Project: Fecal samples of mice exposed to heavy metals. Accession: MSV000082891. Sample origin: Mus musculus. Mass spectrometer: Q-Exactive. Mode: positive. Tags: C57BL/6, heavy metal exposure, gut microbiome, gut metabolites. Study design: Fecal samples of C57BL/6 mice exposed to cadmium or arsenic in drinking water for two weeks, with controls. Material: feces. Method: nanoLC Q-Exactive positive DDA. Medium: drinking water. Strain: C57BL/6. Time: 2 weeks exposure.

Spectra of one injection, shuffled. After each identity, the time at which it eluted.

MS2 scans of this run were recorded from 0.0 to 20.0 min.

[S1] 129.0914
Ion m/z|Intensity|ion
69.0708|999|C5H9+
83.0863|784|C6H11+
55.0552|505|C4H7+
111.0810|251|C7H11O+
83.0499|220|C5H7O+
71.0501|186|C4H7O+
59.0501|128|C3H7O+
129.0913|124|C7H13O2+ (precursor)
111.0447|112|
84.0452|76|
Call: Ion C7H13O2+, likely [M+H]+ of C7H12O2; structure open. Elutes at 5.3 min.

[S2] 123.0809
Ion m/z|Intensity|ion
79.0551|999|C6H7+
81.0707|409|C6H9+
86.9935|407|
105.0039|385|
95.0499|361|C6H7O+
123.0810|337|C8H11O+ (precursor)
87.9453|203|
67.0552|157|C5H7+
68.9831|147|
105.0342|142|
Call: Ion C8H11O+, likely [M+H]+ of C8H10O; structure open. Elutes at 6.4 min.
Possible structures for C8H10O [M+H]+ (probability): 1-Phenylethanol, CC(O)c1ccccc1 0.06 | 4-Ethylphenol, CCc1ccc(O)cc1 0.04 | not listed 0.90

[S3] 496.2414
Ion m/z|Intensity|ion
86.0971|999|C5H12N+
182.0817|732|C9H12NO3+
171.1133|400|C8H15N2O2+
251.1033|339|C12H15N2O4+
136.0761|278|C8H10NO+
269.1140|276|C12H17N2O5+
120.0812|214|C8H10N+
228.1348|204|C10H18N3O3+
202.0829|200|C7H12N3O4+
70.0660|171|C4H8N+
Call: Ion C22H34N5O8+, likely [M+H]+ of C22H33N5O8; structure open. Elutes at 8.1 min.
Possible structures for C22H33N5O8 [M+H]+ (probability): CCC(C)C(N)C(=O)NCC(=O)NCC(=O)NC(CO)C(=O)NC(Cc1ccc(O)cc1)C(=O)O (in silico) 0.11 | not listed 0.89

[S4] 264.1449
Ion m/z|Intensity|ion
200.1288|999|C10H18NO3+
228.1236|996|C11H18NO4+
246.1342|964|C11H20NO5+
122.0718|746|
218.1391|259|C10H20NO4+
144.0481|173|
86.0972|130|C5H12N+
182.1180|128|C10H16NO2+
131.0581|90|
132.1023|78|C6H14NO2+
Call: Ion C11H22NO6+, likely [M+H]+ of C11H21NO6; structure open. Class: Carboxylic acids and derivatives. Elutes at 5.9 min.
Possible structures for C11H21NO6 [M+H]+ (probability): CC(C)CC(NCC(=O)C(O)C(O)CO)C(=O)O 0.11 | CC(C)CC(NCC1(O)OCC(O)C1O)C(=O)O (in silico) 0.06 | not listed 0.83

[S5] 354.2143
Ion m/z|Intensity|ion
70.0659|999|C4H8N+
110.0717|503|C5H8N3+
185.0925|420|C8H13N2O3+
285.1200|347|
354.2141|280|C16H28N5O4+ (precursor)
125.0713|213|C6H9N2O+
88.0400|99|C3H6NO2+
86.0971|97|C5H12N+
167.0818|93|C8H11N2O2+
142.0978|92|C6H12N3O+
Call: Ion C16H28N5O4+, likely [M+H]+ of C16H27N5O4; structure open. Elutes at 7.9 min.

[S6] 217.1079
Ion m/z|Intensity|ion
173.0814|999|C8H13O4+
155.0707|984|C8H11O3+
111.0447|721|C6H7O2+
217.1077|611|C10H17O5+ (precursor)
89.0605|197|C4H9O2+
101.0603|149|C5H9O2+
111.1174|144|C8H15+
129.0552|132|C6H9O3+
69.0708|130|C5H9+
199.0971|109|C10H15O4+
Call: Ion formula C10H17O5+; adduct and structure open. Elutes at 7.0 min.

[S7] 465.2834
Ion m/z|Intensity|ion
332.2088|999|C17H26N5O2+
237.1350|738|C11H17N4O2+
209.1403|632|
110.0718|427|C5H8N3+
350.2195|299|C17H28N5O3+
223.1559|255|
70.0660|220|C4H8N+
251.1509|199|C12H19N4O2+
116.0711|178|C5H10NO2+
138.0553|166|C7H8NO2+
Call: Ion C22H37N6O5+, likely [M+H]+ of C22H36N6O5; structure open. Elutes at 7.7 min.

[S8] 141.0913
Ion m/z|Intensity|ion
95.0862|999|C7H11+
81.0707|774|C6H9+
67.0552|418|C5H7+
113.9643|348|
95.0499|295|C6H7O+
123.0809|270|C8H11O+
123.1172|252|
141.0916|245|C8H13O2+ (precursor)
57.0345|216|C3H5O+
71.0500|210|C4H7O+
Call: Ion C8H13O2+, likely [M+H]+ of C8H12O2; structure open. Elutes at 5.8 min.

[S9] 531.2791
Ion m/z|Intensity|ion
86.0971|999|C5H12N+
87.0560|454|C3H7N2O+
229.1188|256|C10H17N2O4+
244.0934|256|C9H14N3O5+
171.1133|251|C8H15N2O2+
285.1565|250|
172.0721|218|C6H10N3O3+
226.0827|196|C9H12N3O4+
216.0984|179|C8H14N3O4+
301.1152|172|C11H17N4O6+
Call: Ion C22H39N6O9+, likely [M+H]+ of C22H38N6O9; structure open. Elutes at 7.9 min.

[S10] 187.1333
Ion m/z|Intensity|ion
109.1018|999|C8H13+
67.0551|459|C5H7+
95.0863|192|C7H11+
81.0706|176|C6H9+
173.1179|149|C9H17O3+
95.0499|139|C6H7O+
155.1071|133|C9H15O2+
57.0709|108|C4H9+
123.1169|103|C9H15+
119.9757|98|
Call: Ion C10H19O3+, likely [M+H]+ of C10H18O3; structure open. Elutes at 5.7 min.

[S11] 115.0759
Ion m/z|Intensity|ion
69.0707|999|C5H9+
97.0655|265|C6H9O+
55.0552|202|C4H7+
73.0656|174|C4H9O+
115.0760|137|C6H11O2+ (precursor)
59.0501|98|C3H7O+
70.0660|82|
97.0291|44|
79.0551|34|
Call: Ion C6H11O2+, likely [M+H]+ of C6H10O2; structure open. Elutes at 5.7 min.

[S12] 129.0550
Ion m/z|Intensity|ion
69.0708|999|
83.0863|850|
55.0552|523|C4H7+
111.0810|300|
83.0499|252|C5H7O+
71.0500|213|C4H7O+
111.0447|173|C6H7O2+
59.0501|139|C3H7O+
101.0603|85|C5H9O2+
84.0451|81|
Call: Ion formula C6H9O3+; adduct and structure open. May be an in-source fragment. Elutes at 5.9 min.

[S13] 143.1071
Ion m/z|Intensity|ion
97.1019|999|C7H13+
55.0553|877|C4H7+
69.0708|867|C5H9+
84.9605|839|
83.0864|803|C6H11+
97.0655|674|C6H9O+
80.9405|375|
125.0967|375|C8H13O+
125.0603|283|
125.0714|239|
Call: Ion C8H15O2+, likely [M+H]+ of C8H14O2; structure open. Elutes at 7.1 min.

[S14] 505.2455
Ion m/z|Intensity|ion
104.0534|999|C4H10NS+
227.1143|911|
86.0971|903|C5H12N+
340.1988|358|C15H26N5O4+
221.0959|246|C8H17N2O3S+
303.1129|238|C11H19N4O4S+
209.1289|203|C11H17N2O2+
172.0720|199|C6H10N3O3+
171.1132|187|C8H15N2O2+
285.1565|174|C12H21N4O4+
Call: Ion C20H37N6O7S+, likely [M+H]+ of C20H36N6O7S; structure open. Class: Polypeptides. Elutes at 8.0 min.

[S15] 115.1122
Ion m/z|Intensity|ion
69.0707|999|C5H9+
97.0655|270|
55.0552|206|C4H7+
73.0657|180|C4H9O+
59.0501|90|C3H7O+
70.0660|77|
97.0291|49|
69.0344|33|
57.0345|30|
Call: Ion C7H15O+, likely [M+H]+ of C7H14O; structure open. Elutes at 5.6 min.

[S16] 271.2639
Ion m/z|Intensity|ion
271.2641|999|C17H35O2+ (precursor)
57.0709|975|C4H9+
71.0864|900|C5H11+
103.0759|681|C5H11O2+
85.1020|514|C6H13+
83.0862|411|C6H11+
117.0915|403|C6H13O2+
69.0708|323|C5H9+
229.2172|281|C14H29O2+
97.1020|271|C7H13+
Call: Ion C17H35O2+, likely [M+H]+ of C17H34O2; structure open. Elutes at 6.1 min.
Possible structures for C17H34O2 [M+H]+ (probability): Methyl hexadecanoate, CCCCCCCCCCCCCCCC(=O)OC 0.38 | not listed 0.62

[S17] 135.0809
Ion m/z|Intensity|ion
107.0497|999|C7H7O+
73.0657|393|
95.0499|359|C6H7O+
97.0083|282|
135.0808|281|C9H11O+ (precursor)
55.9354|207|
107.0862|179|C8H11+
79.0551|155|C6H7+
88.9531|153|
105.0454|131|
Call: Ion formula C9H11O+; adduct and structure open. Elutes at 8.0 min.

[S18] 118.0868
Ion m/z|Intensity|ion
72.0817|999|C4H10N+
91.0549|425|
90.9484|221|
72.9380|187|
56.9432|169|
55.0552|120|C4H7+
74.9536|89|
118.0871|45|C5H12NO2+ (precursor)
101.0604|45|C5H9O2+
Call: Ion formula C5H12NO2+; adduct and structure open. Elutes at 5.9 min.

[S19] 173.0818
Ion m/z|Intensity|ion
155.0707|999|C8H11O3+
137.0602|428|C8H9O2+
173.0813|253|C8H13O4+ (precursor)
149.9615|184|
109.1018|162|
109.0655|160|C7H9O+
90.9484|142|
95.0863|138|C7H11+
67.0552|103|C5H7+
111.0445|65|C6H7O2+
Call: Ion formula C8H13O4+; adduct and structure open. May be an in-source fragment. Elutes at 6.7 min.

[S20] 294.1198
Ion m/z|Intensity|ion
138.0553|999|C7H8NO2+
126.0554|279|C6H8NO2+
144.0659|208|C6H10NO3+
168.0660|194|C8H10NO3+
186.0767|98|C8H12NO4+
84.0452|64|C4H6NO+
98.0608|50|C5H8NO+
Call: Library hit: N-Acetylmuramic Acid; C11H19NO8; [M+H]+; CC(O)=NC1C(O)OC(CO)C(O)C1OC(C)C(=O)O. Elutes at 6.6 min.

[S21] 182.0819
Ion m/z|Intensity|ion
136.0761|999|C8H10NO+ tyrosine immonium
113.9643|737|
165.0551|632|C9H9O3+
163.9407|385|
141.9591|324|
123.0446|279|C7H7O2+
159.9697|188|
147.0445|165|C9H7O2+
119.0497|132|C8H7O+
131.9747|123|
Call: [M+H]+ of C9H11NO3: Tyrosine, NC(Cc1ccc(O)cc1)C(=O)O. Elutes at 6.9 min.
Possible structures for C9H11NO3 [M+H]+ (probability): Tyrosine, NC(Cc1ccc(O)cc1)C(=O)O 0.92 | not listed 0.08

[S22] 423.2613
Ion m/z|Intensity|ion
70.0660|999|C4H8N+
213.1240|866|C10H17N2O3+
183.1499|617|C10H19N2O+
310.1771|510|C15H24N3O4+
86.0972|484|C5H12N+
211.1449|478|C11H19N2O2+
116.0712|275|C5H10NO2+
72.0817|235|C4H10N+
84.0816|189|C5H10N+
110.0719|151|C5H8N3+
Call: Ion C21H35N4O5+, likely [M+H]+ of C21H34N4O5; structure open. Class: Polypeptides. Elutes at 8.1 min.
Possible structures for C21H34N4O5 [M+H]+ (probability): CC(C)CC(N)C(=O)N1CCCC1C(=O)N1CCCC1C(=O)N1CCCC1C(=O)O (in silico) 0.12 | CCC(C)C(N)C(=O)N1CCCC1C(=O)N1CCCC1C(=O)N1CCCC1C(=O)O (in silico) 0.09 | not listed 0.79

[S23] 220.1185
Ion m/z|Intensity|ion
90.0556|999|C3H8NO2+
220.1184|427|C9H18NO5+ (precursor)
202.1079|413|C9H16NO4+
184.0974|280|C9H14NO3+
116.0347|157|C4H6NO3+ (*C(=O)NCCC(=O)O)
103.0759|81|C5H11O2+ (*C(O)C(C)(C)CO)
84.0815|76|
86.0972|71|C5H12N+
124.0761|70|C7H10NO+
72.0453|67|C3H6NO+
Call: Level 2: pantothenic acid | C9H17NO5 | [M+H]+ | CC(C)(CO)C(O)C(=O)NCCC(=O)O. Elutes at 8.1 min.

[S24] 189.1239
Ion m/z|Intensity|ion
86.0972|999|C5H12N+
143.1183|977|C7H15N2O+
132.1024|676|C6H14NO2+
75.0562|252|C2H7N2O+
189.1266|113|
170.9144|94|
121.9661|60|
69.0707|47|C5H9+
149.9818|38|
57.0708|38|
Call: Ion C8H17N2O3+, likely [M+H]+ of C8H16N2O3; structure open. Class: Carboxylic acids and derivatives. Elutes at 6.2 min.
Possible structures for C8H16N2O3 [M+H]+ (probability): Gly-Ile, CCC(C)C(NC(=O)CN)C(=O)O 0.15 | Gly-Leu, CC(C)CC(NC(=O)CN)C(=O)O 0.12 | not listed 0.73

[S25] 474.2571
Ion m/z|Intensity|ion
86.0972|999|C5H12N+
187.0719|476|C7H11N2O4+
70.0660|413|C4H8N+
244.0935|383|C9H14N3O5+
229.1189|322|C10H17N2O4+
115.0507|315|C4H7N2O2+
228.1349|301|C10H18N3O3+
171.1133|248|C8H15N2O2+
102.0556|246|C4H8NO2+
159.0769|243|C6H11N2O3+
Call: Ion C20H36N5O8+, likely [M+H]+ of C20H35N5O8; structure open. Elutes at 8.1 min.

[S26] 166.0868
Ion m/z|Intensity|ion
120.0813|999|C8H10N+
134.1256|260|
92.0789|136|
72.0816|131|
148.1230|74|
166.0868|49|C9H12NO2+ (precursor)
131.0496|34|
146.1656|31|
103.0549|31|
Call: Ion formula C9H12NO2+; adduct and structure open. Elutes at 7.8 min.
Possible structures (probability): Cinnamic acid, O=C(O)C=Cc1ccccc1 as [M+NH4]+ 0.26 | Phenylalanine, NC(Cc1ccccc1)C(=O)O as [M+H]+ 0.10 | not listed 0.64

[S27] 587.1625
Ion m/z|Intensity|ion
111.0446|999|C6H7O2+
112.0510|936|C4H6N3O+
136.0620|534|
213.0163|357|C5H10O7P+
348.0712|215|
240.0983|132|
186.1242|77|
330.0605|60|
97.0290|59|C5H5O2+
116.0710|58|C5H10NO2+
Call: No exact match. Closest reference: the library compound, Nc1ccn(C2OC(CO)C(OP(=O)(O)OCC3OC(n4cnc5c(N)ncnc54)C(O)C3O)C2O)c(=O)n1 ([M+H]+ 573.1453), shifted by +14.0157 (+CH2). Ion C20H28N8O11P+, neutral C20H27N8O11P. The link is tentative. Elutes at 7.7 min.

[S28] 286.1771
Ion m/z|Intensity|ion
129.1028|999|C6H13N2O+
86.0972|757|C5H12N+
72.0817|733|C4H10N+
84.0816|644|C5H10N+
70.0660|611|C4H8N+
116.0712|440|C5H10NO2+
201.1241|338|C9H17N2O3+
187.1084|222|C8H15N2O3+
120.0814|209|C8H10N+
110.0719|144|C5H8N3+
Call: Ion C13H24N3O4+, likely [M+H]+ of C13H23N3O4; structure open. Elutes at 8.0 min.

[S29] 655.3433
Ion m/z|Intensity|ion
226.1553|999|C11H20N3O2+
129.1026|487|C6H13N2O+
70.0660|248|C4H8N+
283.1772|160|
315.1307|156|
155.0818|112|C7H11N2O2+
258.1091|105|C10H16N3O5+
240.0984|88|C10H14N3O4+
655.3430|80|C28H47N8O10+ (precursor)
127.0870|61|C6H11N2O+
Call: Ion C28H47N8O10+, likely [M+H]+ of C28H46N8O10; structure open. Class: Polypeptides. Elutes at 7.6 min.
Possible structures for C28H46N8O10 [M+H]+ (probability): CC(=O)NC(C)C(=O)NC(CO)C(=O)NCC(=O)NCC(=O)N1CCCC1C(=O)NC(CCCCN)C(=O)N1CCCC1C(=O)O (in silico) 0.20 | not listed 0.80

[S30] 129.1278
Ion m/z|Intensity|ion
69.0708|999|C5H9+
83.0863|807|C6H11+
55.0552|508|C4H7+
111.0810|272|
83.0499|225|
71.0500|189|C4H7O+
59.0501|147|C3H7O+
111.0447|137|
84.0452|97|
101.0603|78|
Call: Ion C8H17O+, likely [M+H]+ of C8H16O; structure open. Elutes at 5.7 min.
Possible structures for C8H16O [M+H]+ (probability): 1-Octen-3-ol, C=CC(O)CCCCC 0.11 | 3,4-dimethylhexanal, CCC(C)C(C)CC=O 0.03 | not listed 0.86

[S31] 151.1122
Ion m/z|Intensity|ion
107.0862|999|C8H11+
132.9588|749|
109.0654|645|C7H9O+
133.9506|542|
89.0605|410|
105.0705|379|C8H9+
123.9653|294|
59.0740|293|
109.1018|261|C8H13+
81.0708|259|C6H9+
Call: Ion formula C10H15O+; adduct and structure open. Elutes at 6.9 min.

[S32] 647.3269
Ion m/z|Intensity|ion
126.0553|999|C6H8NO2+
228.1345|759|C10H18N3O3+
217.1187|640|C9H17N2O4+
200.1398|531|C9H18N3O2+
204.0871|439|C8H14NO5+
116.0710|357|C5H10NO2+
329.1827|351|
74.0608|349|C3H8NO+
84.0451|233|C4H6NO+
312.1570|156|C14H22N3O5+
Call: Ion formula C27H47N6O12+; adduct and structure open. Elutes at 8.0 min.
